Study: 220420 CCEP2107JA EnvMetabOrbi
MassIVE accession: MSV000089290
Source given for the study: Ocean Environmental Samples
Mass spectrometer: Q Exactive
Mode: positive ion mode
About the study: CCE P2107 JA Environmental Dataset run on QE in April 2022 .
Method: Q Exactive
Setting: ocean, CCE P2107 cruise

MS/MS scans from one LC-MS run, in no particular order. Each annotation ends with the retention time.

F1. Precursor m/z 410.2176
strong (>30%): 241.1227 255.1381 283.1331 [C18H19O3+] 301.1437 [C18H21O4+] 315.1592 [C19H23O4+ (loss of C2H9NO3)] 333.1701 [C19H25O5+ (loss of C2H7NO2)] 343.1542 [C20H23O5+ (loss of CH9NO2)] 361.1649 [C20H25O6+ (loss of CH7NO)] 375.1804 [C21H27O6+ (loss of H2O + NH3)] 393.1915 [C21H29O7+ (loss of NH3)]
F2. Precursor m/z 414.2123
strong (>30%): 259.1330 287.1279 [C17H19O4+] 301.1436 [C18H21O4+] 305.1385 [C17H21O5+] 319.1541 [C18H23O5+ (loss of C2H9NO3)] 333.1333 [C18H21O6+ (loss of C2H11NO2)] 337.1649 [C18H25O6+ (loss of C2H7NO2)] 347.1490 [C19H23O6+ (loss of CH9NO2)] 365.1599 [C19H25O7+ (loss of CH7NO)] 379.1751 [C20H27O7+ (loss of H2O + NH3)]
F3. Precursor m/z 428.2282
strong (>30%): 91.0543 [C7H7+] 145.1013 [C11H13+] 301.1438 [C18H21O4+] 315.1596 [C19H23O4+] 319.1545 [C18H23O5+] 333.1701 [C19H25O5+ (loss of C2H9NO3)] 361.1650 [C20H25O6+ (loss of CH9NO2)] 379.1375 379.1762 [C20H27O7+ (loss of CH7NO)] 396.2213
F4. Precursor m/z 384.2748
strong (>30%): 91.0543 [C7H7+] 105.0700 [C8H9+] 119.0857 [C9H11+] 131.0856 [C10H11+] 145.1013 [C11H13+] 147.1170 [C11H15+] 169.1013 [C13H13+] 187.1120 [C13H15O+] 205.1225 [C13H17O2+] 299.2007 [C20H27O2+ (loss of CH11NO3)]
F5. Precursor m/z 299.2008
strong (>30%): 299.2006 [C20H27O2+ precursor]
medium (5-30%): 119.0857 [C9H11+] 129.0700 [C10H9+] 131.0857 [C10H11+] 133.1014 [C10H13+] 143.0857 [C11H11+] 157.1015 [C12H13+] 169.1014 [C13H13+] 171.1170 [C13H15+] 281.1906 [C20H25O+ (loss of H2O)]
F6. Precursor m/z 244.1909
strong (>30%): 212.1646 [C12H22NO2+ (loss of CH4O)]
medium (5-30%): 81.0701 [C6H9+] 83.0857 [C6H11+] 93.0700 [C7H9+] 107.0856 [C8H11+] 149.1326 [C11H17+ (loss of C2H9NO3)] 159.1170 [C12H15+ (loss of CH11NO3)] 166.1592 [C11H20N+ (loss of C2H6O3)] 167.1431 [C11H19O+ (loss of C2H7NO2)] 194.1540 [C12H20NO+ (loss of CH6O2)]
F7. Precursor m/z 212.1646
strong (>30%): 83.0858 [C6H11+] 149.1328 [C11H17+ (loss of CH5NO2)] 166.1593 [C11H20N+ (loss of CH2O2)] 212.1648 [C12H22NO2+ precursor]
medium (5-30%): 81.0702 [C6H9+] 93.0701 [C7H9+] 107.0856 [C8H11+] 121.1013 [C9H13+ (loss of C3H9NO2)] 167.1430 [C11H19O+ (loss of CH3NO)] 194.1541 [C12H20NO+ (loss of H2O)]
F8. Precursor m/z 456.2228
strong (>30%): 269.1176 283.1333 301.1438 329.1386 [C19H21O5+] 347.1497 [C19H23O6+] 361.1650 [C20H25O6+ (loss of C2H9NO3)] 375.1442 [C20H23O7+ (loss of C2H11NO2)] 389.1601 [C21H25O7+ (loss of CH9NO2)] 407.1708 [C21H27O8+ (loss of CH7NO)] 421.1860 [C22H29O8+ (loss of H2O + NH3)]
F9. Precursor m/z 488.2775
strong (>30%): 104.1071 [C5H14NO+] 184.0736 [C5H15NO4P+]
medium (5-30%): 86.0966 [C5H12N+] 124.9999 [C2H6O4P+] 361.1655 379.1389 421.1926 470.2680 [C24H41NO6P+ (loss of H2O)] 488.2806 [C24H43NO7P+ precursor]
weak (<5%): 329.1388
F10. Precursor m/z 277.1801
strong (>30%): 81.0701 [C6H9+] 119.0857 [C9H11+] 131.0857 [C10H11+] 133.1013 [C10H13+] 143.0857 [C11H11+] 147.0806 [C10H11O+] 157.1014 [C12H13+] 161.0962 [C11H13O+] 227.1433 [C16H19O+ (loss of CH6O2)] 277.1802 [C17H25O3+ precursor]
F11. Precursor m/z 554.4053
strong (>30%): 554.4058 [C31H56NO7+ precursor]
medium (5-30%): 95.0856 [C7H11+] 156.1021 [C8H14NO2+] 238.1805 [C14H24NO2+] 312.2172 [C17H30NO4+] 444.3477 [C28H46NO3+] 462.3584 [C28H48NO4+ (loss of C3H8O3)] 500.3734 [C31H50NO4+ (loss of 3 H2O)] 518.3845 [C31H52NO5+ (loss of 2 H2O)] 536.3952 [C31H54NO6+ (loss of H2O)]
F12. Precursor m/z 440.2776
strong (>30%): 104.1071 [C5H14NO+] 184.0735 [C5H15NO4P+] 391.1757
medium (5-30%): 86.0966 [C5H12N+] 161.0963 [C11H13O+] 313.1438 331.1544 345.1701 373.1650 440.2779 [C20H43NO7P+ precursor]
F13. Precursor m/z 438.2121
strong (>30%): 227.1072 [C15H15O2+] 283.1332 311.1278 [C19H19O4+] 329.1385 [C19H21O5+] 343.1542 [C20H23O5+ (loss of C2H9NO3)] 361.1648 [C20H25O6+ (loss of C2H7NO2)] 371.1491 [C21H23O6+ (loss of CH9NO2)] 389.1599 [C21H25O7+ (loss of CH7NO)] 403.1750 [C22H27O7+ (loss of H2O + NH3)] 421.1849 [C22H29O8+ (loss of NH3)]
F14. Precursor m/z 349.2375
strong (>30%): 91.0543 [C7H7+] 93.0700 [C7H9+] 117.0700 [C9H9+] 119.0857 [C9H11+] 129.0700 [C10H9+] 131.0856 [C10H11+] 133.1013 [C10H13+] 143.0857 [C11H11+] 145.1014 [C11H13+] 183.1170 [C14H15+]
F15. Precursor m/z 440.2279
strong (>30%): 133.1013 [C10H13+] 161.0963 [C11H13O+] 236.1495 [C10H22NO5+]
medium (5-30%): 100.1121 117.0699 [C9H9+] 119.0856 [C9H11+] 193.1224 [C12H17O2+] 345.1705 [C20H25O5+ (loss of C2H9NO3)] 373.1655 [C21H25O6+ (loss of CH9NO2)] 391.1765 [C21H27O7+ (loss of CH7NO)]
F16. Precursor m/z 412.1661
strong (>30%): 107.0492 [C7H7O+] 278.1291 [C17H16N3O+] 412.1658 [C25H22N3O3+ precursor]
medium (5-30%): 200.0819 [C11H10N3O+] 261.1021 [C17H13N2O+] 288.1134 [C18H14N3O+] 303.1229 317.1385 363.1437 395.1701
F17. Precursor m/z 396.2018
strong (>30%): 95.0856 [C7H11+] 145.1013 [C11H13+] 157.1014 [C12H13+] 201.0911 [C13H13O2+] 217.1226 [C14H17O2+] 245.1174 [C15H17O3+] 262.1441 [C15H20NO3+] 276.1597 [C16H22NO3+] 294.1703 [C16H24NO4+] 336.1810 [C18H26NO5+ (loss of C2H4O2)]

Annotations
F1 (410.2176): C21H32NO7+; most likely C21H28O7 as [M+NH4]+. No structure assigned. Retention 8.5 min.
F2 (414.2123): C20H32NO8+; most likely C20H28O8 as [M+NH4]+. No structure assigned. Retention 7.9 min.
F3 (428.2282): C21H34NO8+; most likely C21H30O8 as [M+NH4]+. No structure assigned. Retention 8.3 min.
F4 (384.2748): C21H38NO5+; most likely C21H34O5 as [M+NH4]+. No structure assigned. Retention 8.5 min.
F5 (299.2008): Ion formula C20H27O2+; adduct and structure open. Retention 8.4 min.
F6 (244.1909): C13H26NO3+; most likely C13H25NO3 as [M+H]+. No structure assigned. Likely class: Fatty Acyls. Retention 8.2 min.
F7 (212.1646): Ion formula C12H22NO2+; adduct and structure open. Retention 8.2 min.
F8 (456.2228): C22H34NO9+; most likely C22H30O9 as [M+NH4]+. No structure assigned. Retention 7.9 min.
F9 (488.2775): Lipid: LPC 16:4 (C24H42NO7P, [M+H]+). Retention 8.5 min.
F10 (277.1801): Ion formula C17H25O3+; adduct and structure open. Retention 8.0 min.
F11 (554.4053): C31H56NO7+; most likely C31H55NO7 as [M+H]+. No structure assigned. Retention 7.9 min.
F12 (440.2776): Lipid: LPC 12:0 (C20H42NO7P, [M+H]+). The spectrum gives chain length, not branching or attachment site. Retention 8.6 min.
F13 (438.2121): C22H32NO8+; most likely C22H28O8 as [M+NH4]+. No structure assigned. Retention 8.1 min.
F14 (349.2375): C21H33O4+; most likely C21H32O4 as [M+H]+. No structure assigned. Retention 8.8 min.
F15 (440.2279): Ion formula C22H34NO8+; adduct and structure open. Retention 7.9 min.
F16 (412.1661): Formula C25H21N3O3, ion [M+H]+. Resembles Coelenteramide (OC(Cc1ccc(O)cc1)=Nc1ncc(-c2ccc(O)cc2)nc1Cc1ccccc1) but not peak for peak; possibly an isomer. (Benzene and substituted derivatives). Retention 7.8 min.
F17 (396.2018): Ion formula C20H30NO7+; adduct and structure open. Likely class: Carboxylic acids and derivatives. Retention 7.9 min.
